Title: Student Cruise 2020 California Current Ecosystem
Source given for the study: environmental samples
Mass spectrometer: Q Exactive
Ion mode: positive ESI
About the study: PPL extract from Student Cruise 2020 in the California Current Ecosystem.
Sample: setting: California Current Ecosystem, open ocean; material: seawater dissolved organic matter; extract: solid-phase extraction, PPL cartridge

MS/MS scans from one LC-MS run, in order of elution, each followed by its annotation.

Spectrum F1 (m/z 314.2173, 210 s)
- 297.1908   40.7
- 297.1367   8.4
- 279.1223   7.6
- 261.1114   4.4
- 233.1174   4.9
- 177.1123   9.4
- 147.1017   28.3 (C7H15O3+)
- 133.0861   43.2 (C6H13O3+)
- 103.0758   100.0 (C5H11O2+)
- 89.0603   68.0 (C4H9O2+)
Call: Likely formula C13H28O7 ([M+NH4]+, ion C13H32NO7+). Confidence 0.99.
Candidates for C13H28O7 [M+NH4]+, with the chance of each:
hexaethylene glycol monomethyl ether, COCCOCCOCCOCCOCCOCCO 46%
something else 54%

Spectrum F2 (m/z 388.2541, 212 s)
- 371.2276   22.6
- 327.2014   3.0
- 283.1751   3.0
- 239.1488   1.4
- 221.1385   2.7
- 177.1122   17.3 (C8H17O4+ from *CCOCCOCCOCCO)
- 133.0860   68.4 (C6H13O3+ from *CCOCCOCCO)
- 131.0704   1.7
- 89.0602   100.0 (C4H9O2+ from *CCOCCO)
- 87.0446   3.9
Call: [M+NH4]+ of C16H34O9: Octaethylene glycol, OCCOCCOCCOCCOCCOCCOCCOCCO. Class: Organooxygen compounds. Confidence 0.91.
Candidates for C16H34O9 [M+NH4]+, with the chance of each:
Octaethylene glycol, OCCOCCOCCOCCOCCOCCOCCOCCO 91%
something else 9%

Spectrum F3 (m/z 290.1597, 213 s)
- 227.1278   24.3 (C12H19O4+)
- 185.1173   12.1 (C10H17O3+)
- 169.0860   100.0 (C9H13O3+)
- 167.1068   17.4 (C10H15O2+)
- 139.1118   16.6 (C9H15O+)
- 127.0756   29.7 (C7H11O2+)
- 121.1014   10.8
- 111.0444   15.3 (C6H7O2+)
- 109.0652   19.0 (C7H9O+)
- 101.0602   17.1 (C5H9O2+)
Call: Likely formula C13H20O6 ([M+NH4]+, ion C13H24NO6+). Confidence 0.92.
Candidates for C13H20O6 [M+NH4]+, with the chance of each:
6,8-dioxotridecanedioic acid, O=C(O)CCCCC(=O)CC(=O)CCCCC(=O)O 5%
CCC1CC(=O)OC(C)CC(=O)OC(C)CC(=O)O1 3%
CC(C)(CC(=O)CC(=O)CC(C)(C)C(=O)O)C(=O)O (in silico) 3%
something else 89%

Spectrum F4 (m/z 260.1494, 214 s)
- 243.1231   14.7 (C12H19O5+)
- 225.1124   24.9 (C12H17O4+)
- 185.0810   100.0 (C9H13O4+)
- 179.1068   23.8 (C11H15O2+)
- 167.0704   27.2 (C9H11O3+)
- 165.0911   16.5 (C10H13O2+)
- 139.0754   21.8 (C8H11O2+)
- 137.0962   22.9
- 109.1016   23.5 (C8H13+)
- 97.0653   21.0 (C6H9O+)
Call: Composition C12H22NO5+; not identified further. Confidence 1.00.

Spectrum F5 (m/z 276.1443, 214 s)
- 241.1073   12.7 (C12H17O5+)
- 213.1122   5.9 (C11H17O4+)
- 181.0860   4.8 (C10H13O3+)
- 163.0754   5.0 (C10H11O2+)
- 155.0704   13.4 (C8H11O3+)
- 153.0912   4.8 (C9H13O2+)
- 139.0755   45.5 (C8H11O2+)
- 115.0757   100.0 (C6H11O2+)
- 111.0809   4.5 (C7H11O+)
- 97.0653   19.8 (C6H9O+)
Call: Composition C12H22NO6+; not identified further. Confidence 0.97.

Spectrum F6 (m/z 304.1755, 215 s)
- 185.1174   51.4 (C10H17O3+)
- 169.0860   100.0 (C9H13O3+)
- 167.1068   34.4 (C10H15O2+)
- 165.0912   32.1 (C10H13O2+)
- 139.1118   47.7 (C9H15O+)
- 127.0756   93.0 (C7H11O2+)
- 121.1015   30.1
- 109.0652   36.4 (C7H9O+)
- 103.0394   35.0 (C4H7O3+)
- 101.0602   46.2 (C5H9O2+)
Call: Composition C14H26NO6+; not identified further. Confidence 1.00.

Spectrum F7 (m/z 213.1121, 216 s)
- 195.1016   6.0 (C11H15O3+)
- 177.0910   21.8 (C11H13O2+)
- 153.0910   29.3 (C9H13O2+)
- 149.0962   15.2 (C10H13O+)
- 137.0598   9.7 (C8H9O2+)
- 135.0805   16.7 (C9H11O+)
- 125.0963   4.5 (C8H13O+)
- 109.0652   100.0 (C7H9O+)
- 107.0859   45.1 (C8H11+)
- 93.0704   17.9 (C7H9+)
Call: Likely formula C11H16O4 ([M+H]+, ion C11H17O4+). Confidence 0.89.

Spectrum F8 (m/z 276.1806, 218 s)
- 241.1071   2.8
- 223.1329   1.6
- 213.1127   1.5
- 195.1380   1.1
- 155.0704   1.6
- 139.0755   8.9 (C8H11O2+)
- 115.0757   100.0 (C6H11O2+)
- 111.0807   1.1
- 111.0444   1.5
- 97.0653   13.1 (C6H9O+)
Call: Best ion formula, uncertain: C13H26NO5+. Confidence 0.88.
